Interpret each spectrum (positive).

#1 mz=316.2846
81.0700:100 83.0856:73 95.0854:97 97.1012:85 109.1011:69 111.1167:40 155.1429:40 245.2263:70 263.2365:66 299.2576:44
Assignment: The ion is C18H38NO3+. Confidence 1.00. It comes off at 4.3 min.
Peak assignments: 81.0700 C6H9+ | 83.0856 C6H11+ | 95.0854 C7H11+ | 97.1012 C7H13+ | 109.1011 C8H13+ | 111.1167 C8H15+ | 155.1429 C10H19O+ (C8H19NO2 lost) | 245.2263 C18H29+ (H9NO3 lost) | 263.2365 C18H31O+ (2 H2O + NH3 lost) | 299.2576 C18H35O3+ (NH3 lost)

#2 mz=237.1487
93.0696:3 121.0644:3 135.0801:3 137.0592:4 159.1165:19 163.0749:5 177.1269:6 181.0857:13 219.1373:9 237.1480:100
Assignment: The ion is C14H21O3+. Confidence 1.00. It comes off at 3.3 min.
Peak assignments: 93.0696 C7H9+ (C7H12O3 lost) | 121.0644 C8H9O+ (C6H12O2 lost) | 135.0801 C9H11O+ (C5H10O2 lost) | 137.0592 C8H9O2+ (C6H12O lost) | 159.1165 C12H15+ (C2H6O3 lost) | 163.0749 C10H11O2+ (C4H10O lost) | 177.1269 C12H17O+ (C2H4O2 lost) | 181.0857 C10H13O3+ (C4H8 lost) | 219.1373 C14H19O2+ (H2O lost) | 237.1480 C14H21O3+ precursor

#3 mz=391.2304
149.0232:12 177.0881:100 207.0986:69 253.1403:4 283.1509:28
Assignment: C15H30N6O6, seen as [M+H]+. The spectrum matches Hexa(methoxymethyl)melamine, COCN(COC)c1nc(N(COC)COC)nc(N(COC)COC)n1 (MSI level 2). It comes off at 3.5 min.
Peak assignments: 177.0881 C7H9N6+ | 207.0986 C8H11N6O+ (C7H20O5 lost)

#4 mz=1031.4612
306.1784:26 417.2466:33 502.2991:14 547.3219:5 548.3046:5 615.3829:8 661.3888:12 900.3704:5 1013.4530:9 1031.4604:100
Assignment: No annotation. It comes off at 3.8 min.

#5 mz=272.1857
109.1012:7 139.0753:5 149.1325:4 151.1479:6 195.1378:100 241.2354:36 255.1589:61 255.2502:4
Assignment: C14H26NO4+; most likely C14H22O4 as [M+NH4]+. No structure assigned. Confidence 0.99. It comes off at 4.0 min.
Peak assignments: 109.1012 C8H13+ (C6H13NO4 lost) | 139.0753 C8H11O2+ (C6H15NO2 lost) | 149.1325 C11H17+ (C3H9NO4 lost) | 151.1479 C11H19+ (C3H7NO4 lost) | 195.1378 C12H19O2+ (C2H7NO2 lost) | 255.1589 C14H23O4+ (NH3 lost)

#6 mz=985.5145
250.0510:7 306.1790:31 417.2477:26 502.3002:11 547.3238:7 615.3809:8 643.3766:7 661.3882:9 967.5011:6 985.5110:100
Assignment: Not annotated. It comes off at 3.8 min.

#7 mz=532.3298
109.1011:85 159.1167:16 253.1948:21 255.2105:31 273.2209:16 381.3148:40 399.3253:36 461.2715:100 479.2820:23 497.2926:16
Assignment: C27H50NO7S+; most likely C27H46O7S as [M+NH4]+. No structure assigned. Likely class: Steroids and steroid derivatives. Confidence 0.98. It comes off at 4.1 min.
Peak assignments: 109.1011 C8H13+ | 159.1167 C12H15+ | 253.1948 C19H25+ | 255.2105 C19H27+ | 273.2209 C19H29O+ | 461.2715 C27H41O4S+ (H9NO3 lost) | 479.2820 C27H43O5S+ (2 H2O + NH3 lost) | 497.2926 C27H45O6S+ (H2O + NH3 lost)

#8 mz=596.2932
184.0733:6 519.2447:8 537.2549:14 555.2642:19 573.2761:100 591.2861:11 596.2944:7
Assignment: Not annotated. It comes off at 4.1 min.

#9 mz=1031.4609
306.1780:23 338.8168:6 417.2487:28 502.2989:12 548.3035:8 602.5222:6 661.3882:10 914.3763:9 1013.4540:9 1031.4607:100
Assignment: No annotation. It comes off at 4.0 min.

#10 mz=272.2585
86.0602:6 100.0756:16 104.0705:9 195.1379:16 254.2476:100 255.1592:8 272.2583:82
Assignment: C16H34NO2+; most likely C16H33NO2 as [M+H]+. No structure assigned. Confidence 0.78. It comes off at 4.1 min.
Chance of each structure for C16H33NO2 [M+H]+: CCCCCCCCCCCCN1CCOC(O)C1 (in silico) 11% | none of these 89%
Peak assignments: 86.0602 C4H8NO+ (C12H26O lost) | 100.0756 C5H10NO+ (C11H24O lost) | 104.0705 C4H10NO2+ (C12H24 lost) | 254.2476 C16H32NO+ (H2O lost) | 272.2583 C16H34NO2+ precursor

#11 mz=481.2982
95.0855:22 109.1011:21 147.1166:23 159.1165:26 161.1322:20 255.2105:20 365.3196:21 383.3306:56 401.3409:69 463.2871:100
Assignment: The ion is C27H45O5S+. Likely class: Steroids and steroid derivatives. Confidence 0.97. It comes off at 4.1 min.
Peak assignments: 95.0855 C7H11+ | 109.1011 C8H13+ | 147.1166 C11H15+ | 159.1165 C12H15+ | 161.1322 C12H17+ | 255.2105 C19H27+ | 383.3306 C27H43O+ (H2O4S lost) | 401.3409 C27H45O2+ (SO3 lost) | 463.2871 C27H43O4S+ (H2O lost)

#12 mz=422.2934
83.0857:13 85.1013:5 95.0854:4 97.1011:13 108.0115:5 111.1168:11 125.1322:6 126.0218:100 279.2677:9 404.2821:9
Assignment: C21H44NO5S+; most likely C21H43NO5S as [M+H]+. No structure assigned. Confidence 0.96. It comes off at 4.2 min.
Peak assignments: 83.0857 C6H11+ | 85.1013 C6H13+ | 95.0854 C7H11+ | 97.1011 C7H13+ | 108.0115 C2H6NO2S+ | 111.1168 C8H15+ | 125.1322 C9H17+ | 126.0218 C2H8NO3S+ | 279.2677 C19H35O+ (C2H9NO4S lost) | 404.2821 C21H42NO4S+ (H2O lost)

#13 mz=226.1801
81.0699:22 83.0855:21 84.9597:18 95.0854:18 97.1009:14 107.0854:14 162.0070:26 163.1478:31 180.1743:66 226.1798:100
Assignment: The ion is C13H24NO2+. Confidence 1.00. It comes off at 3.6 min.
Chance of each structure: 13-amino-13-oxotridecanoic acid, NC(=O)CCCCCCCCCCCC(=O)O as [M+H-H2O]+ (in silico) 7% | 12-cyanododecanoic acid, N#CCCCCCCCCCCCC(=O)O as [M+H]+ 4% | none of these 89%
Peak assignments: 81.0699 C6H9+ (C7H15NO2 lost) | 83.0855 C6H11+ (C7H13NO2 lost) | 95.0854 C7H11+ (C6H13NO2 lost) | 97.1009 C7H13+ (C6H11NO2 lost) | 107.0854 C8H11+ (C5H13NO2 lost) | 163.1478 C12H19+ (CH5NO2 lost) | 180.1743 C12H22N+ (CH2O2 lost) | 226.1798 C13H24NO2+ precursor

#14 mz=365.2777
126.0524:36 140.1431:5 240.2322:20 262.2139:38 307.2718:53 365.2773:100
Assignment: Lauramidopropyl betaine, CCCCCCCCCCCC(=O)NCCC[N+](C)(C)CC(=O)[O-] or a close isomer (C19H38N2O3, [M+Na]+). Likely class: Carboxylic acids and derivatives. Confidence 0.94. It comes off at 4.0 min.
Chance of each structure for C19H38N2O3 [M+Na]+: Lauramidopropyl betaine, CCCCCCCCCCCC(=O)NCCC[N+](C)(C)CC(=O)[O-] 94% | none of these 6%
Peak assignments: 126.0524 C4H9NNaO2+ | 140.1431 C9H18N+ | 240.2322 C15H30NO+ (C4H8NNaO2 lost) | 262.2139 C15H29NNaO+ (C4H9NO2 lost) | 307.2718 C17H36N2NaO+ (C2H2O2 lost) | 365.2773 C19H38N2NaO3+ precursor

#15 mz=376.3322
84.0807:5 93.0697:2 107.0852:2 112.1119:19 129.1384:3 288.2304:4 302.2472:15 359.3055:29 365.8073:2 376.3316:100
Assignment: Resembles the [M+H]+ spectrum of FA 18:3 amide of spermidine (m/z 406.3792); the precursor differs by -C2H6. So [M+H]+ of C23H41N3O. The formula is firmer than the structure. It comes off at 3.6 min.
Peak assignments: 84.0807 C5H10N+ | 93.0697 C7H9+ | 107.0852 C8H11+ | 112.1119 C7H14N+ | 129.1384 C7H17N2+ | 302.2472 C20H32NO+ (C3H10N2 lost) | 359.3055 C23H39N2O+ (NH3 lost) | 376.3316 C23H42N3O+ precursor

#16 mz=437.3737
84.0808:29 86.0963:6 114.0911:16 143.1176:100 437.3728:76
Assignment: Best ion formula, uncertain: C26H49N2O3+. Confidence 0.84. It comes off at 3.4 min.
Peak assignments: 84.0808 C5H10N+ | 86.0963 C5H12N+ | 114.0911 C6H12NO+ | 143.1176 C7H15N2O+ | 437.3728 C26H49N2O3+ precursor

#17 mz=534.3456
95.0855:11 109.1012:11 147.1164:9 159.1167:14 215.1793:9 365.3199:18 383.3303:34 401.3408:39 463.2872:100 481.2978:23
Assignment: C27H52NO7S+; most likely C27H48O7S as [M+NH4]+. No structure assigned. Likely class: Steroids and steroid derivatives. Confidence 0.98. It comes off at 4.3 min.
Chance of each structure for C27H48O7S [M+NH4]+: CC(CCCC(C)C1CCC2C3C(O)CC4CC(O)CCC4(C)C3CC(O)C12C)COS(=O)(=O)O (in silico) 13% | none of these 87%
Peak assignments: 95.0855 C7H11+ | 109.1012 C8H13+ | 147.1164 C11H15+ | 159.1167 C12H15+ | 215.1793 C16H23+ | 463.2872 C27H43O4S+ (H9NO3 lost) | 481.2978 C27H45O5S+ (2 H2O + NH3 lost)

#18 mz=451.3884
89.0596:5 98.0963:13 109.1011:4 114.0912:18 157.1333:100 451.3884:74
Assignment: C27H51N2O3+ fits the precursor and fragments; [M+H]+ of C27H50N2O3. Structure not assigned. It comes off at 3.4 min.
Peak assignments: 98.0963 C6H12N+ | 109.1011 C8H13+ | 114.0912 C6H12NO+ | 157.1333 C8H17N2O+ | 451.3884 C27H51N2O3+ precursor

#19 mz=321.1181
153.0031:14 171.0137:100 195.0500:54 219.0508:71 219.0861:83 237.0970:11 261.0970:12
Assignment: Unassigned. It comes off at 3.5 min.

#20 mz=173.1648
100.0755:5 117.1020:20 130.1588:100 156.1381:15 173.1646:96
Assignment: C9H21N2O+; most likely C9H20N2O as [M+H]+. No structure assigned. Likely class: Organic carbonic acids and derivatives. Confidence 0.99. It comes off at 3.5 min.
Chance of each structure for C9H20N2O [M+H]+: 1,1-dibutylurea, CCCCN(CCCC)C(N)=O 46% | none of these 54%
Peak assignments: 100.0755 C5H10NO+ (C4H11N lost) | 117.1020 C5H13N2O+ (C4H8 lost) | 130.1588 C8H20N+ (HNCO lost) | 156.1381 C9H18NO+ (NH3 lost) | 173.1646 C9H21N2O+ precursor

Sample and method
Sample origin: Tunicata
Instrument: Q Exactive
Study design: Didemnid tunicates were collected around Algoa Bay, extracted for untargeted LC-MS/MS. The data were used for feature-based molecular networking and GNPS ion identity networking to explore natural products across tunicate species and sites.
Preparation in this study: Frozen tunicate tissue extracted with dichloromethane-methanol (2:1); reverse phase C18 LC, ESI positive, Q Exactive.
Strain: Didemnum sp - Orange
Extract: dichloromethane-methanol (2:1)
Method: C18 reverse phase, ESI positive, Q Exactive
Material: tunicate tissue
Title: IIN OSU South African Tunicate samples curated
